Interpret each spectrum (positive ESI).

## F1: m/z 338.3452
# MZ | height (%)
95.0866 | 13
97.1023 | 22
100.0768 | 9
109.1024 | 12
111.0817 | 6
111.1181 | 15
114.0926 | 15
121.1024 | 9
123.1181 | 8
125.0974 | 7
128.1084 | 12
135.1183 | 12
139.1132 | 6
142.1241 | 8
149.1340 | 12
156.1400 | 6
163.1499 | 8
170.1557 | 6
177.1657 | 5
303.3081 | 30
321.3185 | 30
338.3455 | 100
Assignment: Ion C22H44NO+, likely [M+H]+ of C22H43NO; structure open. Likely class: Fatty Acyls. (p = 0.97). Eluted at 51.2 min.
Annotated peaks: 338.3455 C22H44NO+ precursor | 321.3185 C22H41O+ loss of NH3 | 303.3081 C22H39+ loss of H2O + NH3 | 177.1657 C13H21+ loss of C9H23NO | 170.1557 C10H20NO+ loss of C12H24 | 163.1499 C12H19+ loss of C10H25NO | 156.1400 C9H18NO+ loss of C13H26 | 149.1340 C11H17+ loss of C11H27NO | 142.1241 C8H16NO+ loss of C14H28 | 139.1132 C9H15O+ loss of C13H29N | 135.1183 C10H15+ | 128.1084 C7H14NO+ | 125.0974 C8H13O+ | 123.1181 C9H15+ | 121.1024 C9H13+ | 114.0926 C6H12NO+ | 111.1181 C8H15+ | 111.0817 C7H11O+ | 109.1024 C8H13+ | 100.0768 C5H10NO+ | 97.1023 C7H13+ | 95.0866 C7H11+

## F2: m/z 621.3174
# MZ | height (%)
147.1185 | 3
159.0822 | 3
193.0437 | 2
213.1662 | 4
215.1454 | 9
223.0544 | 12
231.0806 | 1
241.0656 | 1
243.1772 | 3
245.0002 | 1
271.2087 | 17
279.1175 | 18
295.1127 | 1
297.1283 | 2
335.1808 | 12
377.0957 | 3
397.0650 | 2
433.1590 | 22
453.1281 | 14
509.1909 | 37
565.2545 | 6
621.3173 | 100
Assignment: Ion C33H51O7P2+, likely [M+H]+ of C33H50O7P2; structure open. Likely class: Benzene and substituted derivatives. (p = 0.96). Eluted at 51.3 min.
Annotated peaks: 621.3173 C33H51O7P2+ precursor | 565.2545 C29H43O7P2+ loss of C4H8 | 509.1909 C25H35O7P2+ loss of C8H16 | 453.1281 C21H27O7P2+ loss of C12H24 | 433.1590 C19H31O7P2+ loss of C14H20 | 397.0650 C17H19O7P2+ | 377.0957 C15H23O7P2+ | 297.1283 C15H22O4P+ | 279.1175 C15H20O3P+ | 271.2087 C19H27O+ | 245.0002 C5H11O7P2+ | 243.1772 C17H23O+ | 241.0656 C11H14O4P+ | 223.0544 C11H12O3P+ | 215.1454 C15H19O+ | 213.1662 C16H21+ | 159.0822 C11H11O+ | 147.1185 C11H15+
Candidates for C33H50O7P2 [M+H]+, with the chance of each: 0.30 CC(C)(C)c1ccc(OP2OCC3(CO2)COP(=O)(Oc2ccc(C(C)(C)C)cc2C(C)(C)C)OC3)c(C(C)(C)C)c1 | 0.04 CC(C)(C)c1ccc(OP2(=O)OCC3(CO2)COP(=O)(c2ccc(C(C)(C)C)cc2C(C)(C)C)OC3)c(C(C)(C)C)c1 (in silico) | 0.66 none of these

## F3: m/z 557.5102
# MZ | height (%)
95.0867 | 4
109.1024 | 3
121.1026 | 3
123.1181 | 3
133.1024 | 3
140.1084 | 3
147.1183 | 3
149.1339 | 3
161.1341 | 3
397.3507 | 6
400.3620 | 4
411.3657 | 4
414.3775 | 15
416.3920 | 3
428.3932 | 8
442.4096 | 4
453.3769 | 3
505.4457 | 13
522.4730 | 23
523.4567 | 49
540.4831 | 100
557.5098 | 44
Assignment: Ion C36H65N2O2+, likely [M+H]+ of C36H64N2O2; structure open. (p = 0.92). Eluted at 51.4 min.
Annotated peaks: 557.5098 C36H65N2O2+ precursor | 540.4831 C36H62NO2+ loss of NH3 | 522.4730 C36H60NO+ loss of H2O + NH3 | 442.4096 C30H52NO+ loss of C6H13NO | 428.3932 C29H50NO+ loss of C7H15NO | 414.3775 C28H48NO+ loss of C8H17NO | 397.3507 C28H45O+ loss of C8H20N2O | 95.0867 C7H11+

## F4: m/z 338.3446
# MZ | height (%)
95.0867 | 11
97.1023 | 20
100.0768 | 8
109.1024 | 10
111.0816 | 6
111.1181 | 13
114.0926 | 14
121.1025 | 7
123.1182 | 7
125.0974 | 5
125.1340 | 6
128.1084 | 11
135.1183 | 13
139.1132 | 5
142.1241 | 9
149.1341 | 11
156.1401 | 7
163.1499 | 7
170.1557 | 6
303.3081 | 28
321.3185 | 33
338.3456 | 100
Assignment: Ion C22H44NO+, likely [M+H]+ of C22H43NO; structure open. Likely class: Fatty Acyls. (p = 0.97). Eluted at 52.1 min.
Annotated peaks: 338.3456 C22H44NO+ precursor | 321.3185 C22H41O+ loss of NH3 | 303.3081 C22H39+ loss of H2O + NH3 | 170.1557 C10H20NO+ loss of C12H24 | 163.1499 C12H19+ loss of C10H25NO | 156.1401 C9H18NO+ loss of C13H26 | 149.1341 C11H17+ loss of C11H27NO | 142.1241 C8H16NO+ loss of C14H28 | 139.1132 C9H15O+ loss of C13H29N | 135.1183 C10H15+ | 128.1084 C7H14NO+ | 125.1340 C9H17+ | 125.0974 C8H13O+ | 123.1182 C9H15+ | 121.1025 C9H13+ | 114.0926 C6H12NO+ | 111.1181 C8H15+ | 111.0816 C7H11O+ | 109.1024 C8H13+ | 100.0768 C5H10NO+ | 97.1023 C7H13+ | 95.0867 C7H11+

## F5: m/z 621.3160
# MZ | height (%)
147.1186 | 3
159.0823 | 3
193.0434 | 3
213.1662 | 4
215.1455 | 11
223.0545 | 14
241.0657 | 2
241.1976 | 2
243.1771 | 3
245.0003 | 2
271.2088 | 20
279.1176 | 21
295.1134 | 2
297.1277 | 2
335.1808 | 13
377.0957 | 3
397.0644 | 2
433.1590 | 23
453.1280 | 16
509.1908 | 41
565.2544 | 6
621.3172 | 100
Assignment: Ion C33H51O7P2+, likely [M+H]+ of C33H50O7P2; structure open. Likely class: Benzene and substituted derivatives. (p = 0.96). Eluted at 52.3 min.
Annotated peaks: 621.3172 C33H51O7P2+ precursor | 565.2544 C29H43O7P2+ loss of C4H8 | 509.1908 C25H35O7P2+ loss of C8H16 | 453.1280 C21H27O7P2+ loss of C12H24 | 433.1590 C19H31O7P2+ loss of C14H20 | 397.0644 C17H19O7P2+ | 377.0957 C15H23O7P2+ | 297.1277 C15H22O4P+ | 279.1176 C15H20O3P+ | 271.2088 C19H27O+ | 245.0003 C5H11O7P2+ | 243.1771 C17H23O+ | 241.1976 C18H25+ | 223.0545 C11H12O3P+ | 215.1455 C15H19O+ | 213.1662 C16H21+ | 159.0823 C11H11O+ | 147.1186 C11H15+
Candidates for C33H50O7P2 [M+H]+, with the chance of each: 0.30 CC(C)(C)c1ccc(OP2OCC3(CO2)COP(=O)(Oc2ccc(C(C)(C)C)cc2C(C)(C)C)OC3)c(C(C)(C)C)c1 | 0.04 CC(C)(C)c1ccc(OP2(=O)OCC3(CO2)COP(=O)(c2ccc(C(C)(C)C)cc2C(C)(C)C)OC3)c(C(C)(C)C)c1 (in silico) | 0.66 none of these

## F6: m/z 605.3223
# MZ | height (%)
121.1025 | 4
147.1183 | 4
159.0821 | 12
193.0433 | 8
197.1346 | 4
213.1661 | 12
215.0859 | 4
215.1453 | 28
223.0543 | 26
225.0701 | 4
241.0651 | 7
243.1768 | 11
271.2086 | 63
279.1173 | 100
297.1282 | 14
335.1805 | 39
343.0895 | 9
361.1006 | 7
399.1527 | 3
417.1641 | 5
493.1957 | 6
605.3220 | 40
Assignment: Bis (2,4-di-tert-butylphenyl) pentaerythritol diphosphite, CC(C)(C)c1ccc(OP2OCC3(CO2)COP(Oc2ccc(C(C)(C)C)cc2C(C)(C)C)OC3)c(C(C)(C)C)c1 or a close isomer (C33H50O6P2, [M+H]+). Likely class: Benzene and substituted derivatives. (p = 0.91). Eluted at 52.6 min.
Annotated peaks: 605.3220 C33H51O6P2+ precursor | 493.1957 C25H35O6P2+ loss of C8H16 | 417.1641 C19H31O6P2+ loss of C14H20 | 361.1006 C15H23O6P2+ | 343.0895 C15H21O5P2+ | 279.1173 C15H20O3P+ | 271.2086 C19H27O+ | 243.1768 C17H23O+ | 223.0543 C11H12O3P+ | 215.1453 C15H19O+ | 213.1661 C16H21+ | 159.0821 C11H11O+ | 147.1183 C11H15+
Candidates for C33H50O6P2 [M+H]+, with the chance of each: 0.41 Bis (2,4-di-tert-butylphenyl) pentaerythritol diphosphite, CC(C)(C)c1ccc(OP2OCC3(CO2)COP(Oc2ccc(C(C)(C)C)cc2C(C)(C)C)OC3)c(C(C)(C)C)c1 | 0.59 none of these

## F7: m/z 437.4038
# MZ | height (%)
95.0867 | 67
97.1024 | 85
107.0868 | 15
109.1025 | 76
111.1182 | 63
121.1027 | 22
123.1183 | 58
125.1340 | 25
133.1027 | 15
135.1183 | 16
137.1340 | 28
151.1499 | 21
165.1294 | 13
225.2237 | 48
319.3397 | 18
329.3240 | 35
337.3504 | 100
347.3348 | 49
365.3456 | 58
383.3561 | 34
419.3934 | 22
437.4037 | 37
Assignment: Tentative composition C28H53O3+. (p = 0.72). Eluted at 53.1 min.
Annotated peaks: 437.4037 C28H53O3+ precursor | 419.3934 C28H51O2+ loss of H2O | 383.3561 C24H47O3+ loss of C4H6 | 365.3456 C24H45O2+ loss of C4H8O | 347.3348 C24H43O+ loss of C4H10O2 | 337.3504 C23H45O+ loss of C5H8O2 | 319.3397 C23H43+ loss of C5H10O3 | 225.2237 C15H29O+ | 165.1294 C11H17O+ | 151.1499 C11H19+ | 137.1340 C10H17+ | 135.1183 C10H15+ | 133.1027 C10H13+ | 125.1340 C9H17+ | 123.1183 C9H15+ | 121.1027 C9H13+ | 111.1182 C8H15+ | 109.1025 C8H13+ | 107.0868 C8H11+ | 97.1024 C7H13+ | 95.0867 C7H11+

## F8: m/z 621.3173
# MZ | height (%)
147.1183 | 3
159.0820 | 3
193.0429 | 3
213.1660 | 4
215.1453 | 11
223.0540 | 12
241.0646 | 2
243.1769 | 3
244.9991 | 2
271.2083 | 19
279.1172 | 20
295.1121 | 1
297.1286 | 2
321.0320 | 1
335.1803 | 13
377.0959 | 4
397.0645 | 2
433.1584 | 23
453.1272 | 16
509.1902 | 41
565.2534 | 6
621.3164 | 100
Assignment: Ion C33H51O7P2+, likely [M+H]+ of C33H50O7P2; structure open. Likely class: Benzene and substituted derivatives. (p = 0.96). Eluted at 53.3 min.
Annotated peaks: 621.3164 C33H51O7P2+ precursor | 565.2534 C29H43O7P2+ loss of C4H8 | 509.1902 C25H35O7P2+ loss of C8H16 | 453.1272 C21H27O7P2+ loss of C12H24 | 433.1584 C19H31O7P2+ loss of C14H20 | 397.0645 C17H19O7P2+ | 377.0959 C15H23O7P2+ | 279.1172 C15H20O3P+ | 271.2083 C19H27O+ | 244.9991 C5H11O7P2+ | 243.1769 C17H23O+ | 241.0646 C11H14O4P+ | 223.0540 C11H12O3P+ | 215.1453 C15H19O+ | 213.1660 C16H21+ | 159.0820 C11H11O+ | 147.1183 C11H15+
Candidates for C33H50O7P2 [M+H]+, with the chance of each: 0.30 CC(C)(C)c1ccc(OP2OCC3(CO2)COP(=O)(Oc2ccc(C(C)(C)C)cc2C(C)(C)C)OC3)c(C(C)(C)C)c1 | 0.04 CC(C)(C)c1ccc(OP2(=O)OCC3(CO2)COP(=O)(c2ccc(C(C)(C)C)cc2C(C)(C)C)OC3)c(C(C)(C)C)c1 (in silico) | 0.66 none of these

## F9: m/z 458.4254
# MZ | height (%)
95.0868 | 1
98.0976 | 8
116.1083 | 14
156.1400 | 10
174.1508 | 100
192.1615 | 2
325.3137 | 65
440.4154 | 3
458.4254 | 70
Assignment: Ion C27H56NO4+, likely [M+H]+ of C27H55NO4; structure open. Likely class: Fatty Acyls. (p = 0.94). Eluted at 53.5 min.
Annotated peaks: 458.4254 C27H56NO4+ precursor | 325.3137 C21H41O2+ loss of C6H15NO2 | 174.1508 C9H20NO2+ | 156.1400 C9H18NO+ | 116.1083 C6H14NO+ | 98.0976 C6H12N+
Candidates for C27H55NO4 [M+H]+, with the chance of each: 0.10 CCCCCCCCCCCCCCCCCC(=O)OC(C)CN(CC(C)O)CC(C)O (in silico) | 0.90 none of these

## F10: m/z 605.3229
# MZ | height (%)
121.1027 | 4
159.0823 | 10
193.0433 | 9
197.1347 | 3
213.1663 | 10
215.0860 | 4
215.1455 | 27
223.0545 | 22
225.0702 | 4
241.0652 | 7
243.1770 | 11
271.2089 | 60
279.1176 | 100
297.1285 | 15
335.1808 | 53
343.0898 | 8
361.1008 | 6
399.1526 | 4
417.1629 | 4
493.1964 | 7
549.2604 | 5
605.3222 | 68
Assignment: Bis (2,4-di-tert-butylphenyl) pentaerythritol diphosphite, CC(C)(C)c1ccc(OP2OCC3(CO2)COP(Oc2ccc(C(C)(C)C)cc2C(C)(C)C)OC3)c(C(C)(C)C)c1 or a close isomer (C33H50O6P2, [M+H]+). Likely class: Benzene and substituted derivatives. (p = 0.92). Eluted at 53.6 min.
Annotated peaks: 605.3222 C33H51O6P2+ precursor | 549.2604 C29H43O6P2+ loss of C4H8 | 493.1964 C25H35O6P2+ loss of C8H16 | 417.1629 C19H31O6P2+ loss of C14H20 | 399.1526 C19H29O5P2+ | 361.1008 C15H23O6P2+ | 343.0898 C15H21O5P2+ | 279.1176 C15H20O3P+ | 271.2089 C19H27O+ | 243.1770 C17H23O+ | 223.0545 C11H12O3P+ | 215.1455 C15H19O+ | 213.1663 C16H21+ | 159.0823 C11H11O+
Candidates for C33H50O6P2 [M+H]+, with the chance of each: 0.41 Bis (2,4-di-tert-butylphenyl) pentaerythritol diphosphite, CC(C)(C)c1ccc(OP2OCC3(CO2)COP(Oc2ccc(C(C)(C)C)cc2C(C)(C)C)OC3)c(C(C)(C)C)c1 | 0.59 none of these

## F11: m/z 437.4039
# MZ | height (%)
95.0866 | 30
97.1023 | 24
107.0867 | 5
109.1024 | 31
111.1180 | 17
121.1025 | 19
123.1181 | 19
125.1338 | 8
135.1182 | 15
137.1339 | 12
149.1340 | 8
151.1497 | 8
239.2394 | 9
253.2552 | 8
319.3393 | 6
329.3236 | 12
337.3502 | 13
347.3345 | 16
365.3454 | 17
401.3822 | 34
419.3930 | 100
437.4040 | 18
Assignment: Composition C28H53O3+; not identified further. (p = 0.96). Eluted at 54.2 min.
Annotated peaks: 437.4040 C28H53O3+ precursor | 419.3930 C28H51O2+ loss of H2O | 401.3822 C28H49O+ loss of 2 H2O | 365.3454 C24H45O2+ loss of C4H8O | 347.3345 C24H43O+ loss of C4H10O2 | 337.3502 C23H45O+ loss of C5H8O2 | 319.3393 C23H43+ loss of C5H10O3 | 253.2552 C17H33O+ loss of C11H20O2 | 239.2394 C16H31O+ loss of C12H22O2 | 151.1497 C11H19+ | 149.1340 C11H17+ | 137.1339 C10H17+ | 135.1182 C10H15+ | 125.1338 C9H17+ | 123.1181 C9H15+ | 121.1025 C9H13+ | 111.1180 C8H15+ | 109.1024 C8H13+ | 107.0867 C8H11+ | 97.1023 C7H13+ | 95.0866 C7H11+

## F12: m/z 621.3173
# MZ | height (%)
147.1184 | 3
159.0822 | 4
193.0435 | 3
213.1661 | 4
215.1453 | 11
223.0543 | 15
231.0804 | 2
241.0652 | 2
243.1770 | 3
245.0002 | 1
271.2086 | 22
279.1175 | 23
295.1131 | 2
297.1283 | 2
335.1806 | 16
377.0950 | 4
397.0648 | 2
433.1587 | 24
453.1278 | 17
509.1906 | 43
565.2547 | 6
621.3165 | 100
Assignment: Ion C33H51O7P2+, likely [M+H]+ of C33H50O7P2; structure open. Likely class: Benzene and substituted derivatives. (p = 0.96). Eluted at 54.4 min.
Annotated peaks: 621.3165 C33H51O7P2+ precursor | 565.2547 C29H43O7P2+ loss of C4H8 | 509.1906 C25H35O7P2+ loss of C8H16 | 453.1278 C21H27O7P2+ loss of C12H24 | 433.1587 C19H31O7P2+ loss of C14H20 | 397.0648 C17H19O7P2+ | 377.0950 C15H23O7P2+ | 279.1175 C15H20O3P+ | 271.2086 C19H27O+ | 243.1770 C17H23O+ | 241.0652 C11H14O4P+ | 223.0543 C11H12O3P+ | 215.1453 C15H19O+ | 213.1661 C16H21+ | 159.0822 C11H11O+ | 147.1184 C11H15+
Candidates for C33H50O7P2 [M+H]+, with the chance of each: 0.30 CC(C)(C)c1ccc(OP2OCC3(CO2)COP(=O)(Oc2ccc(C(C)(C)C)cc2C(C)(C)C)OC3)c(C(C)(C)C)c1 | 0.04 CC(C)(C)c1ccc(OP2(=O)OCC3(CO2)COP(=O)(c2ccc(C(C)(C)C)cc2C(C)(C)C)OC3)c(C(C)(C)C)c1 (in silico) | 0.66 none of these

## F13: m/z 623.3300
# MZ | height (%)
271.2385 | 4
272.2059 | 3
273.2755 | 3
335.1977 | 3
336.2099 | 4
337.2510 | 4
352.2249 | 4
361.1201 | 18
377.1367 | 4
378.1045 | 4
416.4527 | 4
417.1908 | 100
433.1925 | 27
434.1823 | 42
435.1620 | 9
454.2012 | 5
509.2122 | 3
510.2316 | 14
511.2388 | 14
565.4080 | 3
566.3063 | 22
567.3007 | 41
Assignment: Level 4: C35H39FN8O2 | [M+H]+. Eluted at 54.5 min.
Annotated peaks: 567.3007 C35H35N8+ loss of H5FO2 | 566.3063 C33H37FN7O+ loss of C2H3NO | 511.2388 C28H28FN8O+ loss of C7H12O | 510.2316 C28H27FN8O+• | 435.1620 C25H19N6O2+ loss of C10H21FN2 | 434.1823 C27H21FN5+ loss of C8H19N3O2 | 378.1045 C22H12N5O2+ | 377.1367 C27H18FO+

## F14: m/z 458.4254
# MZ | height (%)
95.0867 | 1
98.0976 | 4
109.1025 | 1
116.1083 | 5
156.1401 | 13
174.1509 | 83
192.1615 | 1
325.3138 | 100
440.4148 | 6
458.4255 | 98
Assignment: Ion C27H56NO4+, likely [M+H]+ of C27H55NO4; structure open. Likely class: Fatty Acyls. (p = 0.94). Eluted at 54.5 min.
Annotated peaks: 458.4255 C27H56NO4+ precursor | 440.4148 C27H54NO3+ loss of H2O | 325.3138 C21H41O2+ loss of C6H15NO2 | 174.1509 C9H20NO2+ | 156.1401 C9H18NO+ | 116.1083 C6H14NO+
Candidates for C27H55NO4 [M+H]+, with the chance of each: 0.10 CCCCCCCCCCCCCCCCCC(=O)OC(C)CN(CC(C)O)CC(C)O (in silico) | 0.90 none of these

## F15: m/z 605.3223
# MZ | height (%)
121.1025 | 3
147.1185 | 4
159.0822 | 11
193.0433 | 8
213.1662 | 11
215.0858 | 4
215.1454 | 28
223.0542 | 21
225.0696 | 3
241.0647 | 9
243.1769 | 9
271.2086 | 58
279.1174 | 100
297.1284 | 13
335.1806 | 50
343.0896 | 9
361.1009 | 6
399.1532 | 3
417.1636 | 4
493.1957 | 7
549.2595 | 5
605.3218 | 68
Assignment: Bis (2,4-di-tert-butylphenyl) pentaerythritol diphosphite, CC(C)(C)c1ccc(OP2OCC3(CO2)COP(Oc2ccc(C(C)(C)C)cc2C(C)(C)C)OC3)c(C(C)(C)C)c1 or a close isomer (C33H50O6P2, [M+H]+). Likely class: Benzene and substituted derivatives. (p = 0.91). Eluted at 54.7 min.
Annotated peaks: 605.3218 C33H51O6P2+ precursor | 549.2595 C29H43O6P2+ loss of C4H8 | 493.1957 C25H35O6P2+ loss of C8H16 | 417.1636 C19H31O6P2+ loss of C14H20 | 361.1009 C15H23O6P2+ | 343.0896 C15H21O5P2+ | 279.1174 C15H20O3P+ | 271.2086 C19H27O+ | 243.1769 C17H23O+ | 223.0542 C11H12O3P+ | 215.1454 C15H19O+ | 213.1662 C16H21+ | 159.0822 C11H11O+
Candidates for C33H50O6P2 [M+H]+, with the chance of each: 0.41 Bis (2,4-di-tert-butylphenyl) pentaerythritol diphosphite, CC(C)(C)c1ccc(OP2OCC3(CO2)COP(Oc2ccc(C(C)(C)C)cc2C(C)(C)C)OC3)c(C(C)(C)C)c1 | 0.59 none of these

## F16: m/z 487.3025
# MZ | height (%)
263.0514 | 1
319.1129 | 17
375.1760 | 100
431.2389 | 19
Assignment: Ion C29H44O4P+, likely [M+H]+ of C29H43O4P; structure open. Likely class: Organic phosphoric acids and derivatives. (p = 0.93). Eluted at 55.0 min.
Annotated peaks: 431.2389 C25H36O4P+ loss of C4H8 | 375.1760 C21H28O4P+ loss of C8H16 | 319.1129 C17H20O4P+ loss of C12H24
Candidates for C29H43O4P [M+H]+, with the chance of each: 0.33 CC(C)(C)c1cc2c(c(C(C)(C)C)c1)OP(=O)(O)Oc1c(cc(C(C)(C)C)cc1C(C)(C)C)C2 | 0.04 CC(C)(C)c1ccc2c(C(C)(C)C)c1Cc1c(C(C)(C)C)ccc(c1C(C)(C)C)OP(=O)(O)O2 | 0.04 COP1(=O)Oc2c(cc(C(C)(C)C)cc2C(C)(C)C)-c2cc(C(C)(C)C)cc(C(C)(C)C)c2O1 | 0.04 CC(C)(C)c1cc2c(c(C(C)(C)C)c1)Cc1c(cc(C(C)(C)C)cc1C(C)(C)C)OP(=O)(O)O2 | 0.55 none of these

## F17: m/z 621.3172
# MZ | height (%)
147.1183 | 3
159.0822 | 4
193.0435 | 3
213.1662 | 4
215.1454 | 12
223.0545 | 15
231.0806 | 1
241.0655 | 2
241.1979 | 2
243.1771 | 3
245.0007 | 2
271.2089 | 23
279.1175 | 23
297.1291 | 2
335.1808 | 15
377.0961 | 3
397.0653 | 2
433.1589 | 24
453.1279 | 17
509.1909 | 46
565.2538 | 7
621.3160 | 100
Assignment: Ion C33H51O7P2+, likely [M+H]+ of C33H50O7P2; structure open. Likely class: Benzene and substituted derivatives. (p = 0.96). Eluted at 55.5 min.
Annotated peaks: 621.3160 C33H51O7P2+ precursor | 565.2538 C29H43O7P2+ loss of C4H8 | 509.1909 C25H35O7P2+ loss of C8H16 | 453.1279 C21H27O7P2+ loss of C12H24 | 433.1589 C19H31O7P2+ loss of C14H20 | 397.0653 C17H19O7P2+ | 377.0961 C15H23O7P2+ | 279.1175 C15H20O3P+ | 271.2089 C19H27O+ | 245.0007 C5H11O7P2+ | 243.1771 C17H23O+ | 241.0655 C11H14O4P+ | 223.0545 C11H12O3P+ | 215.1454 C15H19O+ | 213.1662 C16H21+ | 159.0822 C11H11O+ | 147.1183 C11H15+
Candidates for C33H50O7P2 [M+H]+, with the chance of each: 0.30 CC(C)(C)c1ccc(OP2OCC3(CO2)COP(=O)(Oc2ccc(C(C)(C)C)cc2C(C)(C)C)OC3)c(C(C)(C)C)c1 | 0.04 CC(C)(C)c1ccc(OP2(=O)OCC3(CO2)COP(=O)(c2ccc(C(C)(C)C)cc2C(C)(C)C)OC3)c(C(C)(C)C)c1 (in silico) | 0.66 none of these

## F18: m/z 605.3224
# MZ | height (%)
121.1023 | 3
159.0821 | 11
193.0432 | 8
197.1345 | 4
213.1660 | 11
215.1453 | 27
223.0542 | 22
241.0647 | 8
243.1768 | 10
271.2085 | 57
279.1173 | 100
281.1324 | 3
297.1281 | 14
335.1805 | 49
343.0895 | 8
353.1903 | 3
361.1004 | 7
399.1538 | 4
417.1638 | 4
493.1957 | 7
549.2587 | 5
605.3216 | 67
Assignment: Bis (2,4-di-tert-butylphenyl) pentaerythritol diphosphite, CC(C)(C)c1ccc(OP2OCC3(CO2)COP(Oc2ccc(C(C)(C)C)cc2C(C)(C)C)OC3)c(C(C)(C)C)c1 or a close isomer (C33H50O6P2, [M+H]+). Likely class: Benzene and substituted derivatives. (p = 0.91). Eluted at 55.7 min.
Annotated peaks: 605.3216 C33H51O6P2+ precursor | 549.2587 C29H43O6P2+ loss of C4H8 | 493.1957 C25H35O6P2+ loss of C8H16 | 399.1538 C19H29O5P2+ | 361.1004 C15H23O6P2+ | 343.0895 C15H21O5P2+ | 279.1173 C15H20O3P+ | 271.2085 C19H27O+ | 243.1768 C17H23O+ | 223.0542 C11H12O3P+ | 215.1453 C15H19O+ | 213.1660 C16H21+ | 159.0821 C11H11O+
Candidates for C33H50O6P2 [M+H]+, with the chance of each: 0.41 Bis (2,4-di-tert-butylphenyl) pentaerythritol diphosphite, CC(C)(C)c1ccc(OP2OCC3(CO2)COP(Oc2ccc(C(C)(C)C)cc2C(C)(C)C)OC3)c(C(C)(C)C)c1 | 0.59 none of these

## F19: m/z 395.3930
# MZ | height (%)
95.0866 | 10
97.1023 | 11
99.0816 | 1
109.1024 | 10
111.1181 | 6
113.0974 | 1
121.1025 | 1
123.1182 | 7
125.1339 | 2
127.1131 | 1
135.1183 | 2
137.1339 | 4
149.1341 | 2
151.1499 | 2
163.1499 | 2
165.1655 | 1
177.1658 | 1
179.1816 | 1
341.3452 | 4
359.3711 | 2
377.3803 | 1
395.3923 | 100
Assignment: Ion C26H51O2+, likely [M+H]+ of C26H50O2; structure open. (p = 0.79). Eluted at 56.0 min.
Annotated peaks: 395.3923 C26H51O2+ precursor | 377.3803 C26H49O+ loss of H2O | 359.3711 C26H47+ loss of 2 H2O | 341.3452 C22H45O2+ loss of C4H6 | 179.1816 C13H23+ | 177.1658 C13H21+ | 165.1655 C12H21+ | 163.1499 C12H19+ | 151.1499 C11H19+ | 149.1341 C11H17+ | 137.1339 C10H17+ | 135.1183 C10H15+ | 127.1131 C8H15O+ | 125.1339 C9H17+ | 123.1182 C9H15+ | 121.1025 C9H13+ | 113.0974 C7H13O+ | 111.1181 C8H15+ | 109.1024 C8H13+ | 99.0816 C6H11O+ | 97.1023 C7H13+ | 95.0866 C7H11+

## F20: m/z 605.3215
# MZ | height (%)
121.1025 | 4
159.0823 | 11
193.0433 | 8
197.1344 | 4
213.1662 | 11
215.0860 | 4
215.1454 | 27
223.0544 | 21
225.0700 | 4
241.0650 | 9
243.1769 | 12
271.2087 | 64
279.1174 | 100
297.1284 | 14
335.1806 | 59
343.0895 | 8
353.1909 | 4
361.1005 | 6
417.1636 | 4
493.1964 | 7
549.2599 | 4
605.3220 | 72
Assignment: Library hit: Bis (2,4-di-tert-butylphenyl) pentaerythritol diphosphite; C33H50O6P2; [M+H]+; CC(C)(C)c1ccc(OP2OCC3(CO2)COP(Oc2ccc(C(C)(C)C)cc2C(C)(C)C)OC3)c(C(C)(C)C)c1. Eluted at 57.2 min.
Annotated peaks: 605.3220 C33H51O6P2+ precursor | 279.1174 C15H20O3P+ | 271.2087 C19H27O+ | 243.1769 C17H23O+ | 223.0544 C11H12O3P+ | 215.1454 C15H19O+ | 213.1662 C16H21+ | 159.0823 C11H11O+

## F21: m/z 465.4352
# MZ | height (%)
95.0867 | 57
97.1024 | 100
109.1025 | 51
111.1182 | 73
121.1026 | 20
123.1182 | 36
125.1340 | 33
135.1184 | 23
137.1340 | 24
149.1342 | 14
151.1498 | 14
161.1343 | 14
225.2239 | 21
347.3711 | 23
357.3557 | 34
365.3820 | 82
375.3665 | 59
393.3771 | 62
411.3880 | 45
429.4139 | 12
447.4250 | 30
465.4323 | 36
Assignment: Tentative composition C30H57O3+. (p = 0.58). Eluted at 57.3 min.
Annotated peaks: 465.4323 C30H57O3+ precursor | 447.4250 C30H55O2+ loss of H2O | 429.4139 C30H53O+ loss of 2 H2O | 411.3880 C26H51O3+ loss of C4H6 | 393.3771 C26H49O2+ loss of C4H8O | 375.3665 C26H47O+ loss of C4H10O2 | 365.3820 C25H49O+ loss of C5H8O2 | 347.3711 C25H47+ loss of C5H10O3 | 225.2239 C15H29O+ | 161.1343 C12H17+ | 151.1498 C11H19+ | 149.1342 C11H17+ | 137.1340 C10H17+ | 135.1184 C10H15+ | 125.1340 C9H17+ | 123.1182 C9H15+ | 121.1026 C9H13+ | 111.1182 C8H15+ | 109.1025 C8H13+ | 97.1024 C7H13+ | 95.0867 C7H11+

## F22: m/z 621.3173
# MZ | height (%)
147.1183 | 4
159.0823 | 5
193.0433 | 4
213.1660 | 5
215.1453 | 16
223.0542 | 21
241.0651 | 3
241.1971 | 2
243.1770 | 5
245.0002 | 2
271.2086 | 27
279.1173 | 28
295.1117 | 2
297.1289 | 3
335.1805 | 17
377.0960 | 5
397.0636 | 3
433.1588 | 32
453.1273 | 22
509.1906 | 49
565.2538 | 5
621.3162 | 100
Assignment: Ion C33H51O7P2+, likely [M+H]+ of C33H50O7P2; structure open. Likely class: Benzene and substituted derivatives. (p = 0.96). Eluted at 57.6 min.
Annotated peaks: 621.3162 C33H51O7P2+ precursor | 565.2538 C29H43O7P2+ loss of C4H8 | 509.1906 C25H35O7P2+ loss of C8H16 | 453.1273 C21H27O7P2+ loss of C12H24 | 433.1588 C19H31O7P2+ loss of C14H20 | 397.0636 C17H19O7P2+ | 377.0960 C15H23O7P2+ | 279.1173 C15H20O3P+ | 271.2086 C19H27O+ | 245.0002 C5H11O7P2+ | 243.1770 C17H23O+ | 241.1971 C18H25+ | 241.0651 C11H14O4P+ | 223.0542 C11H12O3P+ | 215.1453 C15H19O+ | 213.1660 C16H21+ | 159.0823 C11H11O+ | 147.1183 C11H15+
Candidates for C33H50O7P2 [M+H]+, with the chance of each: 0.30 CC(C)(C)c1ccc(OP2OCC3(CO2)COP(=O)(Oc2ccc(C(C)(C)C)cc2C(C)(C)C)OC3)c(C(C)(C)C)c1 | 0.04 CC(C)(C)c1ccc(OP2(=O)OCC3(CO2)COP(=O)(c2ccc(C(C)(C)C)cc2C(C)(C)C)OC3)c(C(C)(C)C)c1 (in silico) | 0.66 none of these

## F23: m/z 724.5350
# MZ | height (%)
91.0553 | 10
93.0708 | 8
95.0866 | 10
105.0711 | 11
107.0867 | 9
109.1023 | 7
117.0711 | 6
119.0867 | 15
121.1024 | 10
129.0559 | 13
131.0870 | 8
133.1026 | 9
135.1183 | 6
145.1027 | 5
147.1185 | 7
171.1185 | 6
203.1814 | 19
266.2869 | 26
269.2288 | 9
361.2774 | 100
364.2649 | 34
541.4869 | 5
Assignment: Composition C41H75NO7P+; not identified further. Likely class: Glycerophospholipids. (p = 1.00). Eluted at 57.8 min.
Annotated peaks: 361.2774 C23H37O3+ | 269.2288 C20H29+ | 266.2869 C18H36N+ | 203.1814 C15H23+ | 171.1185 C13H15+ | 147.1185 C11H15+ | 145.1027 C11H13+ | 135.1183 C10H15+ | 133.1026 C10H13+ | 131.0870 C10H11+ | 129.0559 C6H9O3+ | 121.1024 C9H13+ | 119.0867 C9H11+ | 117.0711 C9H9+ | 109.1023 C8H13+ | 107.0867 C8H11+ | 105.0711 C8H9+ | 95.0866 C7H11+ | 93.0708 C7H9+ | 91.0553 C7H7+

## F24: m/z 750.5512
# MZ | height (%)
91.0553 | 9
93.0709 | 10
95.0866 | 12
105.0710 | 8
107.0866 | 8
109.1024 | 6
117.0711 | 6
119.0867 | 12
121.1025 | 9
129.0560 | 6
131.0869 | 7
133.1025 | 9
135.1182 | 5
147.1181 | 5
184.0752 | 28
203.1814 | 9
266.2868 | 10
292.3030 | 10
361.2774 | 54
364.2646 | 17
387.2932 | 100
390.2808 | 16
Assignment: Composition C43H77NO7P+; not identified further. Likely class: Glycerophospholipids. (p = 1.00). Eluted at 58.2 min.
Annotated peaks: 387.2932 C25H39O3+ | 364.2646 C18H39NO4P+ | 361.2774 C23H37O3+ | 292.3030 C20H38N+ | 266.2868 C18H36N+ | 203.1814 C15H23+ | 184.0752 C5H15NO4P+ | 147.1181 C11H15+ | 135.1182 C10H15+ | 133.1025 C10H13+ | 131.0869 C10H11+ | 129.0560 C6H9O3+ | 121.1025 C9H13+ | 119.0867 C9H11+ | 117.0711 C9H9+ | 109.1024 C8H13+ | 107.0866 C8H11+ | 105.0710 C8H9+ | 95.0866 C7H11+ | 93.0709 C7H9+ | 91.0553 C7H7+

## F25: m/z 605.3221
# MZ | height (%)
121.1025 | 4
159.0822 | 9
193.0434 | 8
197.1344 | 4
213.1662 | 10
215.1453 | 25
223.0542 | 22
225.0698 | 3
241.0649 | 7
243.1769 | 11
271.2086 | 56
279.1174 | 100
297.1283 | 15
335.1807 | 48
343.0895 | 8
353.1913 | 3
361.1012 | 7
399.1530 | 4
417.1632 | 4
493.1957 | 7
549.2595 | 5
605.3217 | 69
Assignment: Bis (2,4-di-tert-butylphenyl) pentaerythritol diphosphite, CC(C)(C)c1ccc(OP2OCC3(CO2)COP(Oc2ccc(C(C)(C)C)cc2C(C)(C)C)OC3)c(C(C)(C)C)c1 or a close isomer (C33H50O6P2, [M+H]+). (p = 0.91). Eluted at 58.3 min.
Annotated peaks: 605.3217 C33H51O6P2+ precursor | 549.2595 C29H43O6P2+ loss of C4H8 | 493.1957 C25H35O6P2+ loss of C8H16 | 417.1632 C19H31O6P2+ loss of C14H20 | 361.1012 C15H23O6P2+ | 343.0895 C15H21O5P2+ | 279.1174 C15H20O3P+ | 271.2086 C19H27O+ | 243.1769 C17H23O+ | 223.0542 C11H12O3P+ | 215.1453 C15H19O+ | 213.1662 C16H21+ | 159.0822 C11H11O+
Candidates for C33H50O6P2 [M+H]+, with the chance of each: 0.41 Bis (2,4-di-tert-butylphenyl) pentaerythritol diphosphite, CC(C)(C)c1ccc(OP2OCC3(CO2)COP(Oc2ccc(C(C)(C)C)cc2C(C)(C)C)OC3)c(C(C)(C)C)c1 | 0.59 none of these

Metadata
Species: Mus musculus
Instrument: LTQ Orbitrap Velos
Preparation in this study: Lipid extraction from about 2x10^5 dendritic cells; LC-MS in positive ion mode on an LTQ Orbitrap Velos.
Sample metadata: treatment: mock inoculum; material: dendritic cells; method: lipidomics, positive mode, LTQ Orbitrap Velos; time: 4 h
Study: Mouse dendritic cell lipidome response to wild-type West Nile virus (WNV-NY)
Tags: omics, proteomics, West Nile virus
Repository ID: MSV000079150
